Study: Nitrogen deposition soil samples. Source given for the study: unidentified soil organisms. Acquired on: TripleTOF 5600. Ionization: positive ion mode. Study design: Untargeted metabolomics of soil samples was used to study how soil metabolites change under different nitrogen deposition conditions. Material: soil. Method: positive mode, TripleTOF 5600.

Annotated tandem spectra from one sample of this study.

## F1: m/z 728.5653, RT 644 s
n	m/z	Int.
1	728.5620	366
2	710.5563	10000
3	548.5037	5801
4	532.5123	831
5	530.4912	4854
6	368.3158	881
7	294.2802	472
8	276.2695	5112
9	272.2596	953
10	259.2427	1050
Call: Likely formula C41H77NO9 ([M+H]+, ion C41H78NO9+). Likely class: Sphingolipids. Confidence 0.95.
Peaks:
259.2427 C19H31+
272.2596 C16H34NO2+
276.2695 C19H34N+
294.2802 C19H36NO+
368.3158 C22H42NO3+
530.4912 C35H64NO2+
548.5037 C35H66NO3+
710.5563 C41H76NO8+ (H2O lost)
728.5620 C41H78NO9+ precursor

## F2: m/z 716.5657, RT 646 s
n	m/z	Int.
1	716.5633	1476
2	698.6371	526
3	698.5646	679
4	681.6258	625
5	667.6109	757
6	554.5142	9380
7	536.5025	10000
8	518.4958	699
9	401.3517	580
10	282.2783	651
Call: [M+H]+ of HexCer 34:1;O3, C40H77NO9. Confidence 0.91.
Peaks:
282.2783 C18H36NO+
518.4958 C34H64NO2+
536.5025 C34H66NO3+
554.5142 C34H68NO4+
716.5633 C40H78NO9+ precursor

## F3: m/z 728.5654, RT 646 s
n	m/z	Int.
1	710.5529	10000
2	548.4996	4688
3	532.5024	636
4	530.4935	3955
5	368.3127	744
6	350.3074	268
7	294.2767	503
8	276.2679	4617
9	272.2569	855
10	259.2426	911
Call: Likely formula C41H77NO9 ([M+H]+, ion C41H78NO9+). Likely class: Sphingolipids. Confidence 0.95.
Peaks:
259.2426 C19H31+
272.2569 C16H34NO2+
276.2679 C19H34N+
530.4935 C35H64NO2+
548.4996 C35H66NO3+
710.5529 C41H76NO8+ (H2O lost)

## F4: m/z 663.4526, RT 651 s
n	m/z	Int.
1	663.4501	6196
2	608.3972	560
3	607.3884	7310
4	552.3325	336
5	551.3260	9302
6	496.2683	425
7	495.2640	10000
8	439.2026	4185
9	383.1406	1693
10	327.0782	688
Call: C42H63O4P, seen as [M+H]+. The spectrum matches Tris(2,4-di-tert-butylphenyl)phosphate, CC(C)(C)c1ccc(OP(=O)(Oc2ccc(C(C)(C)C)cc2C(C)(C)C)Oc2ccc(C(C)(C)C)cc2C(C)(C)C)c(C(C)(C)C)c1 (MSI level 2). (Organic acids and derivatives > Organic phosphoric acids and derivatives).
Peaks:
383.1406 C22H24O4P+
439.2026 C26H32O4P+
495.2640 C30H40O4P+
551.3260 C34H48O4P+
607.3884 C38H56O4P+ (C4H8 lost)
663.4501 C42H64O4P+ precursor

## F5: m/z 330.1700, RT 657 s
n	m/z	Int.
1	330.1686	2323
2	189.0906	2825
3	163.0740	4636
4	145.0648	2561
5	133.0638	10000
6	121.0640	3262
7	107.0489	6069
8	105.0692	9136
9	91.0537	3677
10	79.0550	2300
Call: [M+NH4]+ of C19H20O4. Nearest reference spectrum 2,2`-{Methylenebis[(4,1-phenylene)oxymethylene]}bis(oxirane), c1cc(OCC2CO2)ccc1Cc1ccc(OCC2CO2)cc1; the fit is partial, so an isomer is as likely.
Peaks:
79.0550 C6H7+
91.0537 C7H7+
107.0489 C7H7O+
121.0640 C8H9O+
133.0638 C9H9O+
145.0648 C10H9O+
189.0906 C12H13O2+
330.1686 C19H24NO4+ precursor

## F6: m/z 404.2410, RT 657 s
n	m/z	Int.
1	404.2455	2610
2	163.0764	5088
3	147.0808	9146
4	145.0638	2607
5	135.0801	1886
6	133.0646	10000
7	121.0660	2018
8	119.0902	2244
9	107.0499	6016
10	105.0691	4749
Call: Composition C23H34NO5+; not identified further. Confidence 0.98.
Peaks:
105.0691 C8H9+
107.0499 C7H7O+
133.0646 C9H9O+
135.0801 C9H11O+
145.0638 C10H9O+
147.0808 C10H11O+
404.2455 C23H34NO5+ precursor

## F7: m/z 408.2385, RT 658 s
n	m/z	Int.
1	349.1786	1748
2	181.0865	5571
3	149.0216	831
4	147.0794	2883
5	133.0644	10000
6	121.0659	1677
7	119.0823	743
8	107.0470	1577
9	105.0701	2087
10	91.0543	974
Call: Likely formula C22H30O6 ([M+NH4]+, ion C22H34NO6+). Confidence 0.99.
Peaks:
91.0543 C7H7+
105.0701 C8H9+
133.0644 C9H9O+
147.0794 C10H11O+
181.0865 C10H13O3+

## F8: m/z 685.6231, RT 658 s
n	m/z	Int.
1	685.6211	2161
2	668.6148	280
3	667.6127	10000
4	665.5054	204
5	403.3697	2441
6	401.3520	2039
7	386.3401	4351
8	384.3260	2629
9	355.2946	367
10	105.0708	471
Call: Ion formula probably C44H81N2O3+. Likely class: Fatty Acyls. Confidence 0.88.
Peaks:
105.0708 C8H9+
384.3260 C26H42NO+
386.3401 C26H44NO+
401.3520 C26H45N2O+
403.3697 C26H47N2O+
667.6127 C44H79N2O2+ (H2O lost)
685.6211 C44H81N2O3+ precursor

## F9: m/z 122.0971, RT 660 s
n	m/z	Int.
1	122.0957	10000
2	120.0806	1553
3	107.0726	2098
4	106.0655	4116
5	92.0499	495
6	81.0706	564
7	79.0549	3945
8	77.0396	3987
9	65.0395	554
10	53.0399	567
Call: Likely formula C8H11N ([M+H]+, ion C8H12N+). Likely class: Pyridines and derivatives. Confidence 0.98.
Peaks:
65.0395 C5H5+ (C3H7N lost)
77.0396 C6H5+ (C2H7N lost)
79.0549 C6H7+ (C2H5N lost)
81.0706 C6H9+ (C2H3N lost)
92.0499 C6H6N+ (C2H6 lost)
106.0655 C7H8N+ (CH4 lost)
107.0726 C7H9N+•
122.0957 C8H12N+ precursor
Chance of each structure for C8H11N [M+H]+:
2,4,6-Trimethylpyridine, Cc1cc(C)nc(C)c1, p=15%
2,3,6-trimethylpyridine, Cc1ccc(C)c(C)n1, p=6%
2,3,5-Trimethylpyridine, Cc1cnc(C)c(C)c1, p=4%
something else, p=75%

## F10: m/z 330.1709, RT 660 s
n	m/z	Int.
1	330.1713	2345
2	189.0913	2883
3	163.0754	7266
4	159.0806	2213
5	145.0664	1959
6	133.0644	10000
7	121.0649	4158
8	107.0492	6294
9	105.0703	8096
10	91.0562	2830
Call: C19H20O4, [M+NH4]+: 2,2`-{Methylenebis[(4,1-phenylene)oxymethylene]}bis(oxirane) or an isomer (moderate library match). c1cc(OCC2CO2)ccc1Cc1ccc(OCC2CO2)cc1.
Peaks:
107.0492 C7H7O+
121.0649 C8H9O+
133.0644 C9H9O+
159.0806 C11H11O+
163.0754 C10H11O2+
189.0913 C12H13O2+
330.1713 C19H24NO4+ precursor

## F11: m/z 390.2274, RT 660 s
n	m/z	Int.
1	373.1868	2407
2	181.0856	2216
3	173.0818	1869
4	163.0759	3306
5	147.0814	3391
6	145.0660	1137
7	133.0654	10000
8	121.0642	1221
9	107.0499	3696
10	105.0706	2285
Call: Composition C22H32NO5+; not identified further. Confidence 0.99.
Peaks:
105.0706 C8H9+
107.0499 C7H7O+
121.0642 C8H9O+
133.0654 C9H9O+
147.0814 C10H11O+
163.0759 C10H11O2+
173.0818 C8H13O4+
181.0856 C10H13O3+

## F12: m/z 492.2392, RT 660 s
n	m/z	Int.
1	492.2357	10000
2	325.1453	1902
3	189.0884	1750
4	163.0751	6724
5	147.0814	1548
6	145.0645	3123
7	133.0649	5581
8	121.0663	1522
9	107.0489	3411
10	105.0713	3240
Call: Composition C29H34NO6+; not identified further. Confidence 0.99.
Peaks:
107.0489 C7H7O+
133.0649 C9H9O+
145.0645 C10H9O+
147.0814 C10H11O+
163.0751 C10H11O2+
492.2357 C29H34NO6+ precursor

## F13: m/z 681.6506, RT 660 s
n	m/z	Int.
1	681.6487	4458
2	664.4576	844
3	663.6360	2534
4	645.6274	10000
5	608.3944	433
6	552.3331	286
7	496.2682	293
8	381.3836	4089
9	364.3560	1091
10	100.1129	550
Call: Composition C42H85N2O4+; not identified further. Likely class: Fatty Acyls. Confidence 0.98.
Peaks:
100.1129 C6H14N+
364.3560 C24H46NO+
381.3836 C24H49N2O+
645.6274 C42H81N2O2+ (2 H2O lost)
663.6360 C42H83N2O3+ (H2O lost)
681.6487 C42H85N2O4+ precursor

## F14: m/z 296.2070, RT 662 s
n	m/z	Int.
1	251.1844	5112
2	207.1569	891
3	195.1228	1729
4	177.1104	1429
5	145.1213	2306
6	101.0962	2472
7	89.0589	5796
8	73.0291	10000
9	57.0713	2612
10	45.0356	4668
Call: Likely formula C13H26O6 ([M+NH4]+, ion C13H30NO6+). Confidence 0.92.
Peaks:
73.0291 C3H5O2+
89.0589 C4H9O2+
101.0962 C6H13O+
145.1213 C8H17O2+
195.1228 C8H19O5+
251.1844 C12H27O5+ (CH3NO lost)
Chance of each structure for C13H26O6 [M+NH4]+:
CCCCOCCOCCOCCOCCOC=O (in silico), p=22%
something else, p=78%

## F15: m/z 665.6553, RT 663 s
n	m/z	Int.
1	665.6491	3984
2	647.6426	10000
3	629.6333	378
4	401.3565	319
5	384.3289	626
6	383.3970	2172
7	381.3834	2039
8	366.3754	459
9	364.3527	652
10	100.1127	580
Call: Composition C42H85N2O3+; not identified further. Likely class: Fatty Acyls. Confidence 1.00.
Peaks:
100.1127 C6H14N+
381.3834 C24H49N2O+
383.3970 C24H51N2O+
647.6426 C42H83N2O2+ (H2O lost)
665.6491 C42H85N2O3+ precursor

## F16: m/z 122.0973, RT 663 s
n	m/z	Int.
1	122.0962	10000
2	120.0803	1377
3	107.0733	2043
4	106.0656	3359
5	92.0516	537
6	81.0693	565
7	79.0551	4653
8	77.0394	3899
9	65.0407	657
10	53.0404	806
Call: Likely formula C8H11N ([M+H]+, ion C8H12N+). Likely class: Pyridines and derivatives. Confidence 0.99.
Peaks:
77.0394 C6H5+ (C2H7N lost)
79.0551 C6H7+ (C2H5N lost)
81.0693 C6H9+ (C2H3N lost)
106.0656 C7H8N+ (CH4 lost)
107.0733 C7H9N+•
122.0962 C8H12N+ precursor
Chance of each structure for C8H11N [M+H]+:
2,4,6-Trimethylpyridine, Cc1cc(C)nc(C)c1, p=15%
2,3,6-trimethylpyridine, Cc1ccc(C)c(C)n1, p=6%
2,3,5-Trimethylpyridine, Cc1cnc(C)c(C)c1, p=4%
something else, p=75%

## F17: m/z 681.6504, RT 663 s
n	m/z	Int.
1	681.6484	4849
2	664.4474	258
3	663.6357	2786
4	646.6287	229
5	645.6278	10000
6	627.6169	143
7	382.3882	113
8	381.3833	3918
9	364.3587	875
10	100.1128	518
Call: Likely formula C42H84N2O4 ([M+H]+, ion C42H85N2O4+). Likely class: Fatty Acyls. Confidence 0.98.
Peaks:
100.1128 C6H14N+
364.3587 C24H46NO+
381.3833 C24H49N2O+
645.6278 C42H81N2O2+ (2 H2O lost)
663.6357 C42H83N2O3+ (H2O lost)
681.6484 C42H85N2O4+ precursor
Chance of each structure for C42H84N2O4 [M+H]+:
CCCCCCC(O)CCCCCCCCCCC(=O)NCCCCCCNC(=O)CCCCCCCCCCC(O)CCCCCC, p=30%
CCCCCCCCC(O)CCCCCCCCC(=O)NCCCCCCNC(=O)CCCCCCCCC(O)CCCCCCCC, p=5%
something else, p=65%

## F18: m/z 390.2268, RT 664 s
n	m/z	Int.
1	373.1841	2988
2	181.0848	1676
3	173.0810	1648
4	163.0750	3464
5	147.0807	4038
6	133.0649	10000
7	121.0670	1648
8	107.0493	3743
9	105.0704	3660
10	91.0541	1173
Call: Composition C22H32NO5+; not identified further. Confidence 0.99.
Peaks:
91.0541 C7H7+
105.0704 C8H9+
107.0493 C7H7O+
133.0649 C9H9O+
147.0807 C10H11O+
163.0750 C10H11O2+
173.0810 C8H13O4+
181.0848 C10H13O3+

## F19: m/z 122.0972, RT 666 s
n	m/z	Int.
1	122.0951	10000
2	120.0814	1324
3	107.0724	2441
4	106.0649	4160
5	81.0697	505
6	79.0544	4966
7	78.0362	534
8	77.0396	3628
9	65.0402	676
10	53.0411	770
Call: Likely formula C8H11N ([M+H]+, ion C8H12N+). Likely class: Pyridines and derivatives. Confidence 0.99.
Peaks:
77.0396 C6H5+ (C2H7N lost)
79.0544 C6H7+ (C2H5N lost)
81.0697 C6H9+ (C2H3N lost)
106.0649 C7H8N+ (CH4 lost)
107.0724 C7H9N+•
122.0951 C8H12N+ precursor
Chance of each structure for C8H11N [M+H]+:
2,4,6-Trimethylpyridine, Cc1cc(C)nc(C)c1, p=15%
2,3,6-trimethylpyridine, Cc1ccc(C)c(C)n1, p=6%
2,3,5-Trimethylpyridine, Cc1cnc(C)c(C)c1, p=4%
something else, p=75%

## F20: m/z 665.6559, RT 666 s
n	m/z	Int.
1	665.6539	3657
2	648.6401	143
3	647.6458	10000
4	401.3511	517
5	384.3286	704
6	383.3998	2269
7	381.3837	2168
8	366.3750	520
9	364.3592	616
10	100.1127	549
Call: Likely formula C42H84N2O3 ([M+H]+, ion C42H85N2O3+). Likely class: Fatty Acyls. Confidence 1.00.
Peaks:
100.1127 C6H14N+
364.3592 C24H46NO+
366.3750 C24H48NO+
381.3837 C24H49N2O+
383.3998 C24H51N2O+
647.6458 C42H83N2O2+ (H2O lost)
665.6539 C42H85N2O3+ precursor
Chance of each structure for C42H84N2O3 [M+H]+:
CCCCCCCCCCCCCCCCCC(=O)NCCCCCCNC(=O)CCCCCCCCCCC(O)CCCCCC (in silico), p=16%
CCCCCCCCCCCCCCCCCC(=O)NCCCCCCNC(=O)CC(O)CCCCCCCCCCCCCCC (in silico), p=4%
something else, p=80%

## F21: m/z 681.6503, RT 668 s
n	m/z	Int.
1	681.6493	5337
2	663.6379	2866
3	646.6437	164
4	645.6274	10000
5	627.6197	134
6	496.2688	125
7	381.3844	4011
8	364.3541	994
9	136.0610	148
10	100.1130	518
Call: Likely formula C42H84N2O4 ([M+H]+, ion C42H85N2O4+). Likely class: Fatty Acyls. Confidence 0.98.
Peaks:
100.1130 C6H14N+
381.3844 C24H49N2O+
645.6274 C42H81N2O2+ (2 H2O lost)
663.6379 C42H83N2O3+ (H2O lost)
681.6493 C42H85N2O4+ precursor
Chance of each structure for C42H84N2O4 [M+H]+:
CCCCCCC(O)CCCCCCCCCCC(=O)NCCCCCCNC(=O)CCCCCCCCCCC(O)CCCCCC, p=30%
CCCCCCCCC(O)CCCCCCCCC(=O)NCCCCCCNC(=O)CCCCCCCCC(O)CCCCCCCC, p=5%
something else, p=65%

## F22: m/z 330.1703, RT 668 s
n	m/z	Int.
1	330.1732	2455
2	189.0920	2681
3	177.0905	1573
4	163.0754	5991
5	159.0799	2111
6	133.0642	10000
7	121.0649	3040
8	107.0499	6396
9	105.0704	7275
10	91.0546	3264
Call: C19H20O4, [M+NH4]+: 2,2`-{Methylenebis[(4,1-phenylene)oxymethylene]}bis(oxirane) or an isomer (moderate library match). c1cc(OCC2CO2)ccc1Cc1ccc(OCC2CO2)cc1.
Peaks:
91.0546 C7H7+
107.0499 C7H7O+
121.0649 C8H9O+
133.0642 C9H9O+
159.0799 C11H11O+
163.0754 C10H11O2+
189.0920 C12H13O2+
330.1732 C19H24NO4+ precursor

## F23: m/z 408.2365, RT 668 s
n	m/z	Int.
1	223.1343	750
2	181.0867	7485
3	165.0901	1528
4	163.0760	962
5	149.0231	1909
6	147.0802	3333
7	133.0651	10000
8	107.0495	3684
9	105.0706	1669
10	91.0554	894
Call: Likely formula C22H30O6 ([M+NH4]+, ion C22H34NO6+). Confidence 0.99.
Peaks:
105.0706 C8H9+
107.0495 C7H7O+
133.0651 C9H9O+
147.0802 C10H11O+
149.0231 C8H5O3+
163.0760 C10H11O2+
165.0901 C10H13O2+
181.0867 C10H13O3+

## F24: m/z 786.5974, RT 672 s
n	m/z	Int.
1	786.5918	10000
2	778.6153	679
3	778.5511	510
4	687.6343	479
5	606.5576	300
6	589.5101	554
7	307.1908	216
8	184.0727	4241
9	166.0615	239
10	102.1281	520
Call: PC 36:2, C44H84NO8P, [M+H]+; phosphatidylcholine by its class-specific fragments.
Peaks:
102.1281 C6H16N+
184.0727 C5H15NO4P+
307.1908 C18H27O4+
786.5918 C44H85NO8P+ precursor

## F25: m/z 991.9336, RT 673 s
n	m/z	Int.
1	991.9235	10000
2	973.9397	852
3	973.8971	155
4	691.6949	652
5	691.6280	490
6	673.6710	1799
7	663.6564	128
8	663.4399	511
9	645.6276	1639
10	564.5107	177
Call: Unknown.

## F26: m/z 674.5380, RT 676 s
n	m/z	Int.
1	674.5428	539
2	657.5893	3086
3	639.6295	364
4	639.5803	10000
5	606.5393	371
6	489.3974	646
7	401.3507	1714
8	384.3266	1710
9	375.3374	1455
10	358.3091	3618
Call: No annotation.

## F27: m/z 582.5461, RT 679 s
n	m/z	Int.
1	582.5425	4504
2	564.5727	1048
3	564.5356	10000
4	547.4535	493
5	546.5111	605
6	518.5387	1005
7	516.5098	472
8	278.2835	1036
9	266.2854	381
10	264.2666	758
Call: Likely formula C36H71NO4 ([M+H]+, ion C36H72NO4+). Confidence 0.93.
Peaks:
264.2666 C18H34N+
278.2835 C19H36N+
564.5356 C36H70NO3+ (H2O lost)
582.5425 C36H72NO4+ precursor

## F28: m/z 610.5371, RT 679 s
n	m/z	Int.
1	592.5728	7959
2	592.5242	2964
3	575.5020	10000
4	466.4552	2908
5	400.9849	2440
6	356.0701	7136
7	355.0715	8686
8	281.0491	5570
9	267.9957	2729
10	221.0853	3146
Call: Level 3: DG 34:2 | C37H68O5 | [M+NH4]+.
Peaks:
466.4552 C34H58+•
575.5020 C37H67O4+ (H2O + NH3 lost)

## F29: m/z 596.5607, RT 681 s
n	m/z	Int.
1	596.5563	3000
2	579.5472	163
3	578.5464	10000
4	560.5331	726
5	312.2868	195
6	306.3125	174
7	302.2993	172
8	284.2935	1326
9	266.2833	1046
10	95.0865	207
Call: Likely formula C37H73NO4 ([M+H]+, ion C37H74NO4+). Likely class: Sphingolipids. Confidence 0.98.
Peaks:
266.2833 C18H36N+
284.2935 C18H38NO+
578.5464 C37H72NO3+ (H2O lost)
596.5563 C37H74NO4+ precursor

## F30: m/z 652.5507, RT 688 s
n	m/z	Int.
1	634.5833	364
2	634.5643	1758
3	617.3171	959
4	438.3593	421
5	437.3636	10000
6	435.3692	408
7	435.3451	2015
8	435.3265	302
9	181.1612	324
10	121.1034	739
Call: triacylglycerol; TG 36:2; C39H70O6; [M+NH4]+.
Peaks:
435.3451 C27H47O4+
435.3692 C24H51O6+
437.3636 C27H49O4+
438.3593 C26H48NO4+

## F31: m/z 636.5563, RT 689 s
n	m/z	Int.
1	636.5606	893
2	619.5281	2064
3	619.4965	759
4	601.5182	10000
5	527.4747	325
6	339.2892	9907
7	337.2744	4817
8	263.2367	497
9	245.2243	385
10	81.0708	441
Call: [M+NH4]+ of DG 18:1_18:2, C39H70O5 (rule-based lipid annotation).
Peaks:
81.0708 C6H9+
263.2367 C18H31O+
337.2744 C21H37O3+
339.2892 C21H39O3+
601.5182 C39H69O4+ (H2O + NH3 lost)
619.5281 C39H71O5+ (NH3 lost)
636.5606 C39H74NO5+ precursor

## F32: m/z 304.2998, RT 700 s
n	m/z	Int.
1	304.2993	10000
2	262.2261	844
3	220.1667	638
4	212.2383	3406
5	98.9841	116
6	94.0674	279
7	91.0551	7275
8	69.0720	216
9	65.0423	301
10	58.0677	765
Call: [M]+ of C21H38N: Benzododecinium, CCCCCCCCCCCC[N+](C)(C)Cc1ccccc1, or an isomer much like it. Likely class: Benzene and substituted derivatives. Confidence 0.94.
Peaks:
91.0551 C7H7+
212.2383 C14H30N+ (C7H8 lost)
304.2993 C21H38N+ precursor
Chance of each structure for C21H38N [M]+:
Benzododecinium, CCCCCCCCCCCC[N+](C)(C)Cc1ccccc1, p=47%
something else, p=53%

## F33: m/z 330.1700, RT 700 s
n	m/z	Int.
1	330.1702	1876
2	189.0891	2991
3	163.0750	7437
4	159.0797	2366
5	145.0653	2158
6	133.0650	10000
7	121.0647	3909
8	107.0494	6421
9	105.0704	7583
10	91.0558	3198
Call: [M+NH4]+ of C19H20O4. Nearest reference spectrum 2,2`-{Methylenebis[(4,1-phenylene)oxymethylene]}bis(oxirane), c1cc(OCC2CO2)ccc1Cc1ccc(OCC2CO2)cc1; the fit is partial, so an isomer is as likely.
Peaks:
107.0494 C7H7O+
121.0647 C8H9O+
133.0650 C9H9O+
145.0653 C10H9O+
159.0797 C11H11O+
163.0750 C10H11O2+
330.1702 C19H24NO4+ precursor

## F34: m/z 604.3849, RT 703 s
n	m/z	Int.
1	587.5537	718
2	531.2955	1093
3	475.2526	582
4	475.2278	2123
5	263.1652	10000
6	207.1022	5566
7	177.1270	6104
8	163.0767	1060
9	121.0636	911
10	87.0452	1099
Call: [M+NH4]+ of C34H50O8: Cc1cc(CCC(=O)OCCOCCOCCOC(=O)CCc2cc(C)c(O)c(C(C)(C)C)c2)cc(C(C)(C)C)c1O, or an isomer much like it. Likely class: Benzene and substituted derivatives. Confidence 0.95.
Peaks:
121.0636 C8H9O+
177.1270 C12H17O+
207.1022 C12H15O3+
263.1652 C16H23O3+
531.2955 C30H43O8+ (C4H11N lost)
Chance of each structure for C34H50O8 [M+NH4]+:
Cc1cc(CCC(=O)OCCOCCOCCOC(=O)CCc2cc(C)c(O)c(C(C)(C)C)c2)cc(C(C)(C)C)c1O, p=40%
Cc1cc(O)c(C(C)(C)C)cc1CCC(=O)OCCOCCOCCOC(=O)CCc1cc(C(C)(C)C)c(O)cc1C, p=5%
something else, p=55%

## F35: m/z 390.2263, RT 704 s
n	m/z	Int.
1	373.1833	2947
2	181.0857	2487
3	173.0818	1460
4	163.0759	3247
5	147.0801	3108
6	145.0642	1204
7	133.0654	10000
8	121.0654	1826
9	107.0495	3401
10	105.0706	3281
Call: Composition C22H32NO5+; not identified further. Confidence 0.99.
Peaks:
105.0706 C8H9+
107.0495 C7H7O+
121.0654 C8H9O+
133.0654 C9H9O+
145.0642 C10H9O+
147.0801 C10H11O+
163.0759 C10H11O2+
173.0818 C8H13O4+
181.0857 C10H13O3+

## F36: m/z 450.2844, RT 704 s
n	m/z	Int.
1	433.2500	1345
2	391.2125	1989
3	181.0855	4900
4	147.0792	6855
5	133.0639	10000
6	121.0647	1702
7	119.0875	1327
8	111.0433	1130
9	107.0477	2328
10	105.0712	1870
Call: Likely formula C25H36O6 ([M+NH4]+, ion C25H40NO6+). Likely class: Benzene and substituted derivatives. Confidence 0.98.
Peaks:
111.0433 C6H7O2+
121.0647 C8H9O+
133.0639 C9H9O+
147.0792 C10H11O+
181.0855 C10H13O3+
391.2125 C22H31O6+ (C3H9N lost)

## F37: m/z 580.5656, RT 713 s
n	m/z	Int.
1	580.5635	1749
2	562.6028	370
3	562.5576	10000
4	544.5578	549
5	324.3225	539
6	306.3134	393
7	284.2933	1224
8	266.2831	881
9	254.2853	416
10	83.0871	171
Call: Likely formula C37H73NO3 ([M+H]+, ion C37H74NO3+). Likely class: Sphingolipids. Confidence 0.96.
Peaks:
254.2853 C17H36N+
266.2831 C18H36N+
284.2933 C18H38NO+
562.5576 C37H72NO2+ (H2O lost)
580.5635 C37H74NO3+ precursor

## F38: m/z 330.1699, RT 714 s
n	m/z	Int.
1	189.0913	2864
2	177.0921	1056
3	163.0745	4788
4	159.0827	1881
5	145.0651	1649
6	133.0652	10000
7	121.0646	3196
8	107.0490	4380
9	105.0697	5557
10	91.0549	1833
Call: C19H20O4, [M+NH4]+: 2,2`-{Methylenebis[(4,1-phenylene)oxymethylene]}bis(oxirane) or an isomer (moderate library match). c1cc(OCC2CO2)ccc1Cc1ccc(OCC2CO2)cc1.
Peaks:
91.0549 C7H7+
107.0490 C7H7O+
121.0646 C8H9O+
133.0652 C9H9O+
145.0651 C10H9O+
163.0745 C10H11O2+
189.0913 C12H13O2+
